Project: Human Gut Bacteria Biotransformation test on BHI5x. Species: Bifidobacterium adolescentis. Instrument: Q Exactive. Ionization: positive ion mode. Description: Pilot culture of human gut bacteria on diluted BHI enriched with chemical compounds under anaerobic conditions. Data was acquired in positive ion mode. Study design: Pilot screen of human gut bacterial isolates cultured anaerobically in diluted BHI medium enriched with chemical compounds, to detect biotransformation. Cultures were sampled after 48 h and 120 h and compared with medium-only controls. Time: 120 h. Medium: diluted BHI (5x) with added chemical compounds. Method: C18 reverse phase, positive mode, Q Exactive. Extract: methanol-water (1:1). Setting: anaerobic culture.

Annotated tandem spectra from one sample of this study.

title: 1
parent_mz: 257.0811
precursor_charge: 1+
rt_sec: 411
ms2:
  123.0442: 1000  # C7H7O2+
  257.0812: 726  # C15H13O4+ (precursor)
  163.0392: 510  # C9H7O3+ from *C1COc2cc(O)ccc2C1=O
  107.0492: 197  # C7H7O+
  95.0493: 160  # C6H7O+ from *c1ccc(O)cc1
  135.0442: 129  # C8H7O2+
  137.0235: 78  # C7H5O3+
Result: Dihydrodaidzein, C15H12O4, [M+H]+, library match (level 2). SMILES O=C1c2ccc(O)cc2OCC1c1ccc(O)cc1. Class: Isoflavonoids.

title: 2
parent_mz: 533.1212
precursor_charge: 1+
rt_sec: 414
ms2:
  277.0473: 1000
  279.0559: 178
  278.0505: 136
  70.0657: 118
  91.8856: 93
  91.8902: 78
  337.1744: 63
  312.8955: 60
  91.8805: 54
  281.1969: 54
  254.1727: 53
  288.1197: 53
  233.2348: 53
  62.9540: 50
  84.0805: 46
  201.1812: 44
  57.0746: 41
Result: No annotation.

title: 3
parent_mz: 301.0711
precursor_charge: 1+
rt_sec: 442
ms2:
  183.0291: 1000  # C8H7O5+
  165.0185: 985  # C8H5O4+
  301.0710: 341  # C16H13O6+ (precursor)
  191.0339: 56  # C10H7O4+
  141.0182: 44  # C6H5O4+
Result: Composition C16H13O6+; not identified further.

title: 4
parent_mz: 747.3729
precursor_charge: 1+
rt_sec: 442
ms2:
  70.0655: 1000  # C4H8N+
  233.1288: 834  # C13H17N2O2+
  261.1237: 283  # C14H17N2O3+
  86.0966: 261  # C5H12N+
  116.0708: 98  # C5H10NO2+
  376.1873: 98  # C19H26N3O5+
  136.0758: 84  # C8H10NO+
Result: Composition C39H51N6O9+; not identified further. Likely class: Polypeptides.

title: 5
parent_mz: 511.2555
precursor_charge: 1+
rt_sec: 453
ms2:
  255.1132: 1000  # C15H15N2O2+
  227.1182: 668  # C14H15N2O+
  283.1081: 322  # C16H15N2O3+
  70.0655: 215  # C4H8N+
  229.1550: 139  # C11H21N2O3+
  130.0652: 107  # C9H8N+
  380.1608: 45  # C21H22N3O4+
Result: C27H35N4O6+; most likely C27H34N4O6 as [M+H]+. No structure assigned.

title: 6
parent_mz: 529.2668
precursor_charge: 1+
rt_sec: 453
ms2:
  255.1133: 1000  # C15H15N2O2+
  227.1183: 599  # C14H15N2O+
  283.1082: 341  # C16H15N2O3+
  70.0656: 160  # C4H8N+
  229.1552: 152  # C11H21N2O3+
  130.0653: 74  # C9H8N+
  380.1606: 53  # C21H22N3O4+
Result: Composition C27H37N4O7+; not identified further. Another ion of the same compound would help confirm this.

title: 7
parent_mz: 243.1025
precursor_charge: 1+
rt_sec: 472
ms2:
  123.0442: 1000  # C7H7O2+
  133.0650: 956  # C9H9O+
  107.0493: 613  # C7H7O+ hydroxybenzyl
  243.1035: 117  # C15H15O3+ (precursor)
  105.0701: 96  # C8H9+
  149.0600: 56  # C9H9O2+ from *C1COc2cc(O)ccc2C1
Result: C15H14O3, seen as [M+H]+. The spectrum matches Equol, Oc1ccc(C2COc3cc(O)ccc3C2)cc1 (MSI level 2). (Isoflavonoids)

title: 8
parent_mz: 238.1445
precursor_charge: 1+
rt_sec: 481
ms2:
  193.0862: 1000  # C11H13O3+ loss of C2H7N
  238.1442: 691  # C13H20NO3+ (precursor)
  72.0448: 126  # C3H6NO+
  165.0916: 78  # C10H13O2+ loss of C3H7NO
  109.1016: 73  # C8H13+
  121.1015: 65  # C9H13+
  137.0965: 44  # C9H13O+
  197.1285: 42
  147.0805: 42  # C10H11O+ loss of C3H9NO2
Result: C13H20NO3+; most likely C13H19NO3 as [M+H]+. No structure assigned.
Structure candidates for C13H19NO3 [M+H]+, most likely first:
  CC1=C(C(=O)N(C)C)C2(CCCCC2)OC1=O 11%
  not listed 89%

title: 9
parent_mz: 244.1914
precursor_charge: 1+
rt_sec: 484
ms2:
  226.1805: 1000  # C13H24NO2+ loss of H2O
  180.1749: 288  # C12H22N+ loss of CH2O2 + H2O
  163.1484: 177  # C12H19+ loss of CH7NO3
  208.1699: 143  # C13H22NO+ loss of 2 H2O
  83.0857: 86  # C6H11+
  81.0702: 84  # C6H9+
  95.0857: 67  # C7H11+
  181.1591: 58  # C12H21O+ loss of CH5NO2
  107.0856: 57  # C8H11+
  198.1853: 56  # C12H24NO+ loss of CH2O2
  121.1014: 56  # C9H13+
  97.1015: 54  # C7H13+
  173.1330: 45  # C13H17+ loss of H9NO3
Result: C13H26NO3+; most likely C13H25NO3 as [M+H]+. No structure assigned. Likely class: Fatty Acyls.
Structure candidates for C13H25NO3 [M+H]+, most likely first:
  13-amino-13-oxotridecanoic acid, NC(=O)CCCCCCCCCCCC(=O)O (in silico) 21%
  not listed 79%

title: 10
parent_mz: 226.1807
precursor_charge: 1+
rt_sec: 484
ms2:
  226.1806: 1000  # C13H24NO2+ (precursor)
  180.1750: 764  # C12H22N+ loss of CH2O2
  163.1485: 293  # C12H19+ loss of CH5NO2
  81.0702: 219  # C6H9+
  83.0858: 209  # C6H11+
  208.1698: 197  # C13H22NO+ loss of H2O
  95.0856: 186  # C7H11+
  161.9699: 170
  107.0857: 155  # C8H11+
  121.1013: 140  # C9H13+
  97.1014: 129  # C7H13+
  181.1589: 106  # C12H21O+ loss of CH3NO
  84.9599: 106
  198.1856: 102  # C12H24NO+ loss of CO
  93.0701: 93  # C7H9+
  143.9971: 89
  173.1330: 89  # C13H17+ loss of 2 H2O + NH3
  117.9800: 88
  162.0077: 84
  114.9565: 84
  55.0548: 78  # C4H7+
  69.0704: 78  # C5H9+
  143.9590: 73
  111.0805: 68  # C7H11O+
  67.0547: 66  # C5H7+
  97.0650: 65  # C6H9O+
  124.1122: 64  # C8H14N+
  79.0547: 62  # C6H7+
  114.0915: 57  # C6H12NO+
  138.1282: 56  # C9H16N+ loss of C4H8O2
  100.0760: 53  # C5H10NO+
  57.0706: 53  # C4H9+
  161.9461: 48
  115.9643: 45
  71.0859: 41  # C5H11+
  109.1012: 40  # C8H13+
Result: Composition C13H24NO2+; not identified further. Co-elutes with 9, which gives this ion as a fragment: possibly formed in the source.

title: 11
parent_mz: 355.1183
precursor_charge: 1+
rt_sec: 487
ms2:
  355.1182: 1000  # C20H19O6+ (precursor)
  183.0443: 157  # C12H7O2+
  215.0708: 148  # C13H11O3+
  216.0785: 107  # C13H12O3+•
  187.0753: 61  # C12H11O2+
  155.0496: 50  # C11H7O+
  139.0393: 42  # C7H7O3+
  340.0949: 30  # C19H16O6+•
  201.0545: 25  # C12H9O3+
  173.0603: 24  # C11H9O2+
  231.0650: 22  # C13H11O4+
  185.0597: 19  # C12H9O2+
  188.0833: 19  # C12H12O2+•
  199.0756: 19  # C13H11O2+
  308.8994: 18
  229.0850: 16
  169.0646: 16  # C12H9O+
  140.0472: 15
  172.0513: 14
  200.0472: 14
  111.0448: 12  # C6H7O2+
  135.0441: 12  # C8H7O2+
  159.0802: 12  # C11H11O+
  323.0943: 11
  184.0518: 11
  206.0565: 10
  137.0598: 10  # C8H9O2+
  207.8576: 9
  58.9372: 8
Result: C20H19O6+; most likely C20H18O6 as [M+H]+. No structure assigned.

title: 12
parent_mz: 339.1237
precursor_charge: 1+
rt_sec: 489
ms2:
  147.0443: 1000  # C9H7O2+ coumaroyl acylium
  255.1019: 935  # C16H15O3+ loss of C4H4O2
  177.0550: 800  # C10H9O3+ feruloyl acylium
  223.0756: 301  # C15H11O2+
  339.1237: 239  # C20H19O5+ (precursor)
  145.0290: 185  # C9H5O2+
  131.0493: 158  # C9H7O+
  175.0762: 89  # C11H11O2+
  151.0392: 77  # C8H7O3+
  245.0819: 75  # C14H13O4+ from *C=CC(=O)CC(=O)C=Cc1ccc(O)c(OC)c1
  151.0760: 71  # C9H11O2+
  269.1177: 63  # C17H17O3+ loss of C3H2O2
  219.0657: 55  # C12H11O4+ from *C(=O)CC(=O)C=Cc1ccc(O)c(OC)c1
  121.0650: 49  # C8H9O+ from *C=Cc1ccc(O)cc1
  161.0600: 48  # C10H9O2+ from *CC(=O)C=Cc1ccc(O)cc1
  195.0810: 46
  119.0495: 45
  189.0550: 42  # C11H9O3+
Result: Neutral formula C20H18O5 ([M+H]+); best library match Demethoxycurcumin, SMILES COc1cc(C=CC(=O)CC(=O)C=Cc2ccc(O)cc2)ccc1O. (Diarylheptanoids)
